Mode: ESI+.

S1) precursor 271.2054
81.0704	138 [C6H9+ (C13H18O lost)]
95.0859	190 [C7H11+ (C12H16O lost)]
107.0859	110 [C8H11+ (C11H16O lost)]
109.1014	464 [C8H13+ (C11H14O lost)]
119.0856	96 [C9H11+ (C10H16O lost)]
145.1011	116 [C11H13+ (C8H14O lost)]
147.0804	539 [C10H11O+ (C9H16 lost)]
147.1169	235 [C11H15+ (C8H12O lost)]
149.0961	813 [C10H13O+ (C9H14 lost)]
159.1167	252 [C12H15+ (C7H12O lost)]
173.1325	172 [C13H17+ (C6H10O lost)]
175.1116	136 [C12H15O+ (C7H12 lost)]
189.1275	201 [C13H17O+ (C6H10 lost)]
197.1323	129 [C15H17+ (C4H10O lost)]
227.1793	384 [C17H23+ (C2H4O lost)]
243.2096	138
253.1947	342 [C19H25+ (H2O lost)]
271.2059	1000 [C19H27O+ precursor]
Assignment: Ion formula C19H27O+; adduct and structure open. It comes off at 6.5 min.

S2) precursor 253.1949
57.0706	73 [C4H9+ (C15H16 lost)]
69.0707	50 [C5H9+ (C14H16 lost)]
71.0861	71 [C5H11+ (C14H14 lost)]
81.0704	76 [C6H9+ (C13H16 lost)]
95.0859	61 [C7H11+ (C12H14 lost)]
97.0654	84
133.1010	49 [C10H13+ (C9H12 lost)]
155.0855	278 [C12H11+ (C7H14 lost)]
157.1010	64 [C12H13+ (C7H12 lost)]
159.1168	84 [C12H15+ (C7H10 lost)]
169.1012	111 [C13H13+ (C6H12 lost)]
171.1158	54
173.1318	51
183.1169	119 [C14H15+ (C5H10 lost)]
197.1324	317 [C15H17+ (C4H8 lost)]
210.1393	45
211.1479	345 [C16H19+ (C3H6 lost)]
253.1951	1000 [C19H25+ precursor]
Assignment: Ion formula C19H25+; adduct and structure open. It comes off at 6.7 min.

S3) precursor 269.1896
95.0857	48 [C7H11+ (C12H14O lost)]
97.0648	42 [C6H9O+ (C13H16 lost)]
109.1015	53 [C8H13+ (C11H12O lost)]
111.0804	56 [C7H11O+ (C12H14 lost)]
147.0811	40 [C10H11O+ (C9H14 lost)]
157.1019	39 [C12H13+ (C7H12O lost)]
159.1169	45 [C12H15+ (C7H10O lost)]
171.1155	39
173.0964	52 [C12H13O+ (C7H12 lost)]
185.1328	68 [C14H17+ (C5H8O lost)]
187.1116	66 [C13H15O+ (C6H10 lost)]
199.1116	74 [C14H15O+ (C5H10 lost)]
213.1273	135 [C15H17O+ (C4H8 lost)]
226.1318	59
227.1427	83 [C16H19O+ (C3H6 lost)]
251.1800	40 [C19H23+ (H2O lost)]
254.1663	109 [C18H22O+•]
269.1897	1000 [C19H25O+ precursor]
Assignment: Ion formula C19H25O+; adduct and structure open. It comes off at 6.8 min.
Chance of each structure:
  Aspewentin C, C=CC1(C)CCC2=C(C1)C(=O)C=C1C(C)(C)CCCC12O as [M+H-H2O]+ (0.09)
  C=CC1(C)C=C2C=CC3=C(C)C(=O)CCC3(C)C2CC1 as [M+H]+ (in silico) (0.06)
  CC12CCCC1=C1C=CC3=CC(=O)CCC3(C)C1CC2 as [M+H]+ (0.03)
  other (0.82)

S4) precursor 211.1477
58.8950	27
67.0552	37 [C5H7+ (C11H12 lost)]
81.0705	69 [C6H9+ (C10H10 lost)]
83.0500	37
83.0862	42 [C6H11+ (C10H8 lost)]
95.0863	78 [C7H11+ (C9H8 lost)]
117.0696	41 [C9H9+ (C7H10 lost)]
131.0862	66 [C10H11+ (C6H8 lost)]
135.1171	34 [C10H15+ (C6H4 lost)]
141.0694	73 [C11H9+ (C5H10 lost)]
143.0851	52 [C11H11+ (C5H8 lost)]
155.0853	356 [C12H11+ (C4H8 lost)]
169.1012	258 [C13H13+ (C3H6 lost)]
183.1163	82 [C14H15+ (C2H4 lost)]
211.1480	1000 [C16H19+ precursor]
Assignment: Ion formula C16H19+; adduct and structure open. It comes off at 6.9 min.

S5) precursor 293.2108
67.0549	131 [C5H7+]
69.0705	106 [C5H9+]
71.0862	112 [C5H11+]
81.0706	172 [C6H9+]
93.0702	133 [C7H9+]
95.0495	568 [C6H7O+ (C12H22O2 lost)]
95.0858	194 [C7H11+ (C11H18O3 lost)]
99.0807	121 [C6H11O+ (C12H18O2 lost)]
107.0858	107 [C8H11+ (C10H18O3 lost)]
145.1011	110 [C11H13+ (C7H16O3 lost)]
149.0964	143 [C10H13O+ (C8H16O2 lost)]
151.1116	727 [C10H15O+ (C8H14O2 lost)]
159.1168	110 [C12H15+ (C6H14O3 lost)]
163.1119	235 [C11H15O+ (C7H14O2 lost)]
177.1274	128 [C12H17O+ (C6H12O2 lost)]
223.1321	167
275.2009	224 [C18H27O2+ (H2O lost)]
293.2108	1000 [C18H29O3+ precursor]
Assignment: Ion formula C18H29O3+; adduct and structure open. It comes off at 6.9 min.

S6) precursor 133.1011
57.0208	25
65.9898	25
89.0026	233
91.0298	42
91.0546	285 [C7H7+ (C3H6 lost)]
92.9003	46
93.0700	34 [C7H9+ (C3H4 lost)]
98.0075	182
100.0252	28
105.0702	832 [C8H9+ (C2H4 lost)]
106.0738	29
117.9593	38
118.0775	37
131.0858	63
133.1012	1000 [C10H13+ precursor]
Assignment: Ion formula C10H13+; adduct and structure open. It comes off at 7.3 min.

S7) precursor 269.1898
81.0704	298 [C6H9+ (C13H16O lost)]
95.0860	44 [C7H11+ (C12H14O lost)]
109.1015	37 [C8H13+ (C11H12O lost)]
131.0854	63 [C10H11+ (C9H14O lost)]
133.1014	62 [C10H13+ (C9H12O lost)]
147.0802	138 [C10H11O+ (C9H14 lost)]
147.1168	42 [C11H15+ (C8H10O lost)]
167.0857	45 [C13H11+ (C6H14O lost)]
169.1016	39 [C13H13+ (C6H12O lost)]
173.1331	45 [C13H17+ (C6H8O lost)]
183.1167	280 [C14H15+ (C5H10O lost)]
185.1323	42 [C14H17+ (C5H8O lost)]
187.1121	37 [C13H15O+ (C6H10 lost)]
209.1325	153 [C16H17+ (C3H8O lost)]
225.1638	69 [C17H21+ (C2H4O lost)]
227.1434	156 [C16H19O+ (C3H6 lost)]
251.1794	38 [C19H23+ (H2O lost)]
269.1898	1000 [C19H25O+ precursor]
Assignment: Ion formula C19H25O+; adduct and structure open. It comes off at 7.4 min.

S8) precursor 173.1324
84.0563	29
90.9036	107
100.0247	75
117.0697	43 [C9H9+ (C4H8 lost)]
118.0349	74
131.0856	933 [C10H11+ (C3H6 lost)]
131.9299	60
132.0889	43
145.1008	67 [C11H13+ (C2H4 lost)]
149.9403	288
173.1324	1000 [C13H17+ precursor]
Assignment: Ion formula C13H17+; adduct and structure open. It comes off at 7.4 min.
Chance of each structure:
  2-(5,6,7,8-tetrahydronaphthalen-2-yl)propan-2-ol, CC(C)(O)c1ccc2c(c1)CCCC2 as [M+H-H2O]+ (0.05)
  1,1,6-Trimethyl-1,2-dihydronaphthalene, Cc1ccc2c(c1)C=CCC2(C)C as [M+H]+ (0.05)
  other (0.90)

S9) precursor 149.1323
55.0550	31
67.9356	54
69.0705	120 [C5H9+ (C6H8 lost)]
79.0548	109 [C6H7+ (C5H10 lost)]
81.0704	89 [C6H9+ (C5H8 lost)]
91.0546	113 [C7H7+ (C4H10 lost)]
93.0703	1000 [C7H9+ (C4H8 lost)]
94.0737	26
95.0498	36
95.0861	36
105.0701	39
107.0858	559 [C8H11+ (C3H6 lost)]
121.0284	39
121.1013	282 [C9H13+ (C2H4 lost)]
126.9720	38
140.9513	31
144.9826	29
149.1325	489 [C11H17+ precursor]
Assignment: Ion formula C11H17+; adduct and structure open. It comes off at 7.5 min.

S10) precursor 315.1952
79.0547	27
109.1016	39
115.0814	28
133.1011	43
147.0803	94 [C10H11O+ (C10H16O2 lost)]
159.1173	44
173.0962	46 [C12H13O+ (C8H14O2 lost)]
187.1117	1000 [C13H15O+ (C7H12O2 lost)]
188.1146	70
199.1117	132 [C14H15O+ (C6H12O2 lost)]
213.1273	62 [C15H17O+ (C5H10O2 lost)]
227.1435	73 [C16H19O+ (C4H8O2 lost)]
251.1785	30
261.9063	30
269.1898	187 [C19H25O+ (CH2O2 lost)]
299.2306	29
315.1958	697 [C20H27O3+ precursor]
Assignment: Putatively 1,4a-dimethyl-9-oxo-7-propan-2-yl-3,4,10,10a-tetrahydro-2H-phenanthrene-1-carboxylic acid (C20H26O3, [M+H]+): CC(C)c1ccc2c(c1)C(=O)CC1C(C)(C(=O)O)CCCC21C. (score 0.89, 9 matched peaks). It comes off at 8.1 min.

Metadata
Acquired on: Q Exactive
Method: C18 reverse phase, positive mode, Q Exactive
Run type: blank
Data set: ONR Primary - Stool and Plasma
Keywords: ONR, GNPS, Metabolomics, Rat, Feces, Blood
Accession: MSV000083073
